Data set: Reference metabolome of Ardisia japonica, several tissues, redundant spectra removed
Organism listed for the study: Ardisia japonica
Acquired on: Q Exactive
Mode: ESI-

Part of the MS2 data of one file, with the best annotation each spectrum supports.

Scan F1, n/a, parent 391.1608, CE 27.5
57.035:2,59.014:65 C2H3O2-,61.989:2,71.014:4,73.029:6 C3H5O2-,85.030:3,87.009:2,101.024:3,139.113:25 C9H15O-,161.046:2,181.123:14 C11H17O2-,183.103:28 C10H15O3-,199.134:8 C11H19O3-,225.113:7 C12H17O4-,243.124:100 C12H19O5-,244.127:5,331.174:1,391.159:44 precursor
-> The ion is C17H27O10-. Confidence 0.99.

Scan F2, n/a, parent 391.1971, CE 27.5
59.014:100 C2H3O2-,60.017:1,61.988:2,71.014:4 C3H3O2-,85.030:1,89.024:5 C3H5O3-,101.024:4,113.025:2,119.035:3,143.035:1,161.046:3,227.072:2,228.075:3,229.077:3,331.176:10 C16H27O7-
-> The ion is C18H31O9-. Confidence 1.00.

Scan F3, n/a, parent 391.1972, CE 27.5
59.014:100 C2H3O2-,71.014:4 C3H3O2-,73.029:2,85.030:2,101.024:5 C4H5O3-,113.025:2,161.046:6 C6H9O5-,331.176:16 C16H27O7-,332.179:1,391.197:2 precursor
-> The ion is C18H31O9-. Confidence 1.00.

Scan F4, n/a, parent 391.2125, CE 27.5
57.034:8 C3H5O-,59.014:2,75.009:2,81.034:2,83.014:10 C4H3O2-,122.037:11 C7H6O2-•,123.046:2,125.024:100 C6H5O3-,125.097:2,126.027:2,137.061:10 C8H9O2-,149.025:2,167.035:2,265.181:2,333.208:3,334.214:1,355.040:2,391.210:9 precursor
-> Ion C22H31O6-, likely [M-H]- of C22H32O6; structure open. Confidence 0.96.

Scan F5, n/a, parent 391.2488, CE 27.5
137.024:2,149.024:8 C8H5O3-,163.040:6 C9H7O3-,177.020:1,177.056:2,178.063:3,191.036:1,206.059:2,257.228:4 C19H29-,293.176:7 C17H25O4-,319.191:5 C19H27O4-,319.228:6 C20H31O3-,329.212:2,347.222:100 C21H31O4-,348.227:13,391.249:66 precursor
-> Ion C23H35O5-, likely [M-H]- of C23H36O5; structure open. Confidence 0.98.

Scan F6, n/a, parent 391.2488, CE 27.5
139.040:3,167.035:12 C8H7O4-,181.051:1,291.160:1,333.207:20 C20H29O4-,334.215:100 C20H30O4-•,335.218:10,376.225:9,377.229:1,391.249:8 precursor
-> Ion C23H35O5-, likely [M-H]- of C23H36O5; structure open. Confidence 0.98.

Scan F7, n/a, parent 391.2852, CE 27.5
110.037:1,122.037:1,123.045:41 C7H7O2-,137.024:8 C7H5O3-,138.032:2,151.040:21 C8H7O3-,152.048:4 C8H8O3-•,165.056:4 C9H9O3-,249.150:1,303.233:1,317.248:4 C21H33O2-,331.229:4 C21H31O3-,345.243:7 C22H33O3-,346.251:17 C22H34O3-•,347.255:2,361.275:41 C23H37O3-,362.278:4,391.285:100 precursor
-> The ion is C24H39O4-. Confidence 0.99.

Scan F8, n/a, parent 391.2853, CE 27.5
123.045:10 C7H7O2-,135.045:1,137.025:2,138.032:16 C7H6O3-•,148.053:2,151.040:18 C8H7O3-,152.048:6,165.056:4,166.027:1,331.263:2,333.244:2,334.215:2,334.252:3,348.267:64 C22H36O3-•,349.274:100 C22H37O3-,350.278:9,391.285:57 precursor
-> The ion is C24H39O4-. Confidence 1.00.

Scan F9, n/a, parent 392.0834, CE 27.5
59.014:30 C2H3O2-,60.017:2,61.988:100,69.954:1,71.014:5 C3H3O2-,73.030:2,85.030:2,89.024:2,101.025:4,113.025:2,125.025:2,161.046:2,261.134:4
-> Precursor ion composition C14H18NO12-; no structure assigned.

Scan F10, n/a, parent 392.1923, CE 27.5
59.014:89 C2H3O2-,60.017:6,61.988:6,71.014:30 C3H3O2-,73.029:13 C3H5O2-,83.014:5 C4H3O2-,85.030:12 C4H5O2-,88.988:22 C2HO4-,89.024:35 C3H5O3-,101.024:31 C4H5O3-,113.024:20 C5H5O3-,119.035:13 C4H7O4-,161.045:25 C6H9O5-,179.056:11 C6H11O6-,187.134:7 C10H19O3-,230.091:9,349.187:100 C16H29O8-,350.192:6
-> Ion C17H30NO9-, likely [M-H]- of C17H31NO9; structure open. Confidence 0.87.

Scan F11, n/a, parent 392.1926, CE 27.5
59.014:100 C2H3O2-,60.017:5,61.988:12,71.014:38 C3H3O2-,85.030:18 C4H5O2-,89.024:48 C3H5O3-,101.025:32 C4H5O3-,104.882:5,113.024:15 C5H5O3-,119.035:23 C4H7O4-,125.024:8 C6H5O3-,161.045:19 C6H9O5-,179.056:17 C6H11O6-,187.133:7 C10H19O3-,301.682:5,321.755:5,349.187:92 C16H29O8-,350.191:6
-> The ion is C17H30NO9-. Confidence 0.99.

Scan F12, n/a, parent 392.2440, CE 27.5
59.014:2,63.038:1,76.949:1,81.034:34 C5H5O-,93.035:2,109.030:2,123.045:100 C7H7O2-,124.049:4,170.962:1,193.085:2,304.103:1,349.238:41 C21H33O4-,350.241:3,365.265:2
-> Ion C22H34NO5-, likely [M-H]- of C22H35NO5; structure open. Confidence 0.75.

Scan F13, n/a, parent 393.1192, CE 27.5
111.009:9 C5H3O3-,113.025:4 C5H5O3-,177.128:3 C12H17O-,186.068:5 C12H10O2-•,193.123:6 C12H17O2-,209.118:13 C12H17O3-,219.139:4,221.119:7 C13H17O3-,233.154:10,243.139:10 C16H19O2-,259.134:9 C16H19O3-,261.149:7 C16H21O3-,277.144:8 C16H21O4-,287.129:10 C17H19O4-,321.134:3 C17H21O6-,349.130:6 C18H21O7-,365.125:6 C18H21O8-,393.119:100 precursor
-> Ion C19H21O9-, likely [M-H]- of C19H22O9; structure open. Confidence 0.81.
Candidates for C19H22O9 [M-H]-, with the chance of each: CC1=CCCC(C(=O)O)(C(=O)O)CC=CC=CCC(C(=O)O)(C(=O)O)CC1=O: 0.19 | other: 0.81

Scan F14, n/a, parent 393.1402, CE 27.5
59.014:17 C2H3O2-,61.988:2,71.014:4 C3H3O2-,73.029:13 C3H5O2-,83.014:2,89.024:1,101.025:5 C4H5O3-,113.025:1,127.077:100 C7H11O2-,128.080:3,169.123:2,171.066:67 C8H11O4-,172.070:2,185.118:1,231.124:3,349.147:1,393.138:35 precursor
-> The ion is C16H25O11-. Confidence 1.00.

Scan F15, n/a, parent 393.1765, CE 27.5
59.014:92 C2H3O2-,71.014:56 C3H3O2-,73.029:17 C3H5O2-,85.030:8 C4H5O2-,89.024:100 C3H5O3-,99.009:22 C4H3O3-,101.024:37 C4H5O3-,113.024:16 C5H5O3-,119.035:17 C4H7O4-,125.024:4 C6H5O3-,131.035:17 C5H7O4-,143.035:3,149.046:52 C5H9O5-,161.046:4 C6H9O5-,179.056:8 C6H11O6-,191.056:11 C7H11O6-,251.077:4,393.176:32 precursor
-> The ion is C17H29O10-. Class: Fatty Acyls. Confidence 1.00.

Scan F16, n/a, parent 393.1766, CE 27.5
55.019:4,59.014:35 C2H3O2-,61.988:5,71.014:44 C3H3O2-,73.029:25 C3H5O2-,83.014:10 C4H3O2-,85.030:24 C4H5O2-,87.009:3 C3H3O3-,89.024:8 C3H5O3-,99.009:9 C4H3O3-,101.024:47 C4H5O3-,113.024:20 C5H5O3-,125.024:4 C6H5O3-,159.030:4 C6H7O5-,161.046:18 C6H9O5-,261.134:60 C12H21O6-,262.137:3,393.176:100 precursor
-> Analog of 1-Octen-3-yl primeveroside (C=CC(CCCCC)OC1OC(COC2OCC(O)C(O)C2O)C(O)C(O)C1O); mass difference -28.0313, -C2H4. 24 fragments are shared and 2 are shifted. Ion C17H29O10-, neutral C17H30O10.

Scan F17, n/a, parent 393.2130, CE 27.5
59.014:100 C2H3O2-,60.017:1,71.014:5 C3H3O2-,73.029:1,83.014:1,83.050:1,85.030:2,89.024:2,101.025:6 C4H5O3-,113.024:2,161.045:4,209.118:65 C12H17O3-,210.121:3,227.129:3,333.191:4,393.214:6 precursor
-> Ion C18H33O9-; neutral C16H30O7, RDBE 2; structure open.

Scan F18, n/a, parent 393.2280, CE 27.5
59.014:23 C2H3O2-,101.024:20 C4H5O3-,122.038:7,123.045:7 C7H7O2-,124.017:9,125.024:12 C6H5O3-,138.032:10,151.040:11 C8H7O3-,279.233:9 C18H31O2-,289.217:26 C19H29O2-,293.176:30 C17H25O4-,305.213:24 C19H29O3-,317.213:10 C20H29O3-,318.219:36 C20H30O3-•,319.228:13 C20H31O3-,333.207:100 C20H29O4-,334.209:11,393.228:34 precursor
-> The ion is C22H33O6-. Confidence 0.99.

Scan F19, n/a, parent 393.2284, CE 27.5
125.024:2,152.011:1,153.019:9 C7H5O4-,154.027:1,167.035:1,279.124:1,335.186:19 C19H27O5-,336.194:100 C19H28O5-•,337.197:9,378.205:8,393.228:21 precursor
-> Ion C22H33O6-, likely [M-H]- of C22H34O6; structure open. Confidence 0.95.

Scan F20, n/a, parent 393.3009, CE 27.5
123.045:71 C7H7O2-,124.048:2,137.024:14 C7H5O3-,138.031:2,151.040:33 C8H7O3-,152.048:4,165.055:6 C9H9O3-,178.838:2,305.250:2,319.263:9 C21H35O2-,333.243:5 C21H33O3-,333.279:2,347.259:11 C22H35O3-,348.267:20 C22H36O3-•,363.290:48 C23H39O3-,364.294:5,393.301:100 precursor
-> The ion is C24H41O4-. Confidence 0.99.

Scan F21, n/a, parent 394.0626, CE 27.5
59.014:15 C2H3O2-,61.988:14,71.014:7 C3H3O2-,89.024:6 C3H5O3-,101.025:3,107.014:3,113.025:2,123.009:10,124.017:2,125.025:19 C6H5O3-,151.004:11,168.006:4,169.014:44 C7H5O5-,211.024:9 C9H7O6-,241.036:7 C10H9O7-,271.046:6 C11H11O8-,331.067:100,332.072:6
-> Precursor ion composition C13H16NO13-; no structure assigned.

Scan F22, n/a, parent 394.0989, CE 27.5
59.014:5 C2H3O2-,61.988:100,71.014:5 C3H3O2-,89.025:3,96.970:3,125.025:14 C6H5O3-,139.040:21 C7H7O3-,168.006:3,169.014:31 C7H5O5-,169.051:38 C8H9O4-,211.025:10 C9H7O6-,241.035:8 C10H9O7-,271.046:18 C11H11O8-,331.066:26 C13H15O10-,331.104:30,332.070:3,358.116:2,359.098:3
-> Formula only (level 4): ion C14H20NO12-; adduct uncertain.

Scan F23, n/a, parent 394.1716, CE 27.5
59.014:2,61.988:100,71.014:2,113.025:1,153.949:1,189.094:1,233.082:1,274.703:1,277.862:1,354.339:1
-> Level 4: C16H28NO10-.

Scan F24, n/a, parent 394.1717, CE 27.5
59.014:14 C2H3O2-,61.018:2,61.988:100,71.014:2,101.024:1,122.025:4,125.025:9 C6H5O3-,137.024:3,145.029:2,158.062:1,159.045:1,161.046:1,244.061:6,271.063:2,350.104:1
-> Precursor ion composition C16H28NO10-; no structure assigned.

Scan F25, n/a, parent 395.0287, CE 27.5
61.988:6,71.014:3,78.959:2,79.957:4,80.965:4,88.988:3,96.960:100 HO4S-,109.029:9 C6H5O2-,138.971:8 C2H3O5S-,150.970:1,151.076:1,153.019:12 C7H5O4-,222.991:2,241.002:55 C6H9O8S-,242.005:1,272.049:1,332.070:2,395.029:54 precursor
-> Ion C13H15O12S-, likely [M-H]- of C13H16O12S; structure open. Confidence 0.98.
Candidates for C13H16O12S [M-H]-, with the chance of each: O=C(O)c1cc(OC2OC(COS(=O)(=O)O)C(O)C(O)C2O)ccc1O (in silico): 0.11 | other: 0.89

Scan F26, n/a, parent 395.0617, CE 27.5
59.014:4 C2H3O2-,60.993:12 CHO3-,71.014:3,88.988:100 C2HO4-,89.024:2,89.991:1,113.024:2,125.025:1,167.035:1,192.007:4,193.014:1,194.022:1,197.046:5 C9H9O5-,234.017:1,239.056:2,305.068:2,327.072:5,359.098:12
-> Ion C17H15O11-; neutral C17H16O11, RDBE 10; structure open.

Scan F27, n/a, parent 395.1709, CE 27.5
59.014:1,119.050:2,148.089:9,176.084:34 C11H12O2-•,177.088:2,191.108:100 C12H15O2-,192.111:6
-> Ion C20H27O8-, likely [M-H]- of C20H28O8; structure open. Confidence 0.70.

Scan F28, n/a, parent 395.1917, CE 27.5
59.014:86 C2H3O2-,71.014:48 C3H3O2-,73.029:30 C3H5O2-,83.014:14 C4H3O2-,85.029:30 C4H5O2-,87.009:4,89.024:11 C3H5O3-,95.014:3,99.009:10 C4H3O3-,101.024:58 C4H5O3-,113.024:21 C5H5O3-,125.024:4 C6H5O3-,159.030:4,161.045:19 C6H9O5-,263.150:100 C12H23O6-,264.154:6,335.207:10,395.192:85 precursor
-> Ion C17H31O10-, likely [M-H]- of C17H32O10; structure open. Confidence 0.99.

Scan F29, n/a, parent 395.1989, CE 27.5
59.014:2,61.988:2,79.055:3,100.879:2,122.038:8,123.045:17 C7H7O2-,125.024:2,168.047:2,275.201:2,277.220:2,293.176:4 C17H25O4-,294.180:2,303.234:7 C20H31O2-,315.231:2,330.171:5,331.228:5 C21H31O3-,359.223:100 C22H31O4-,360.225:12
-> The ion is C22H32ClO4-. Confidence 0.90.
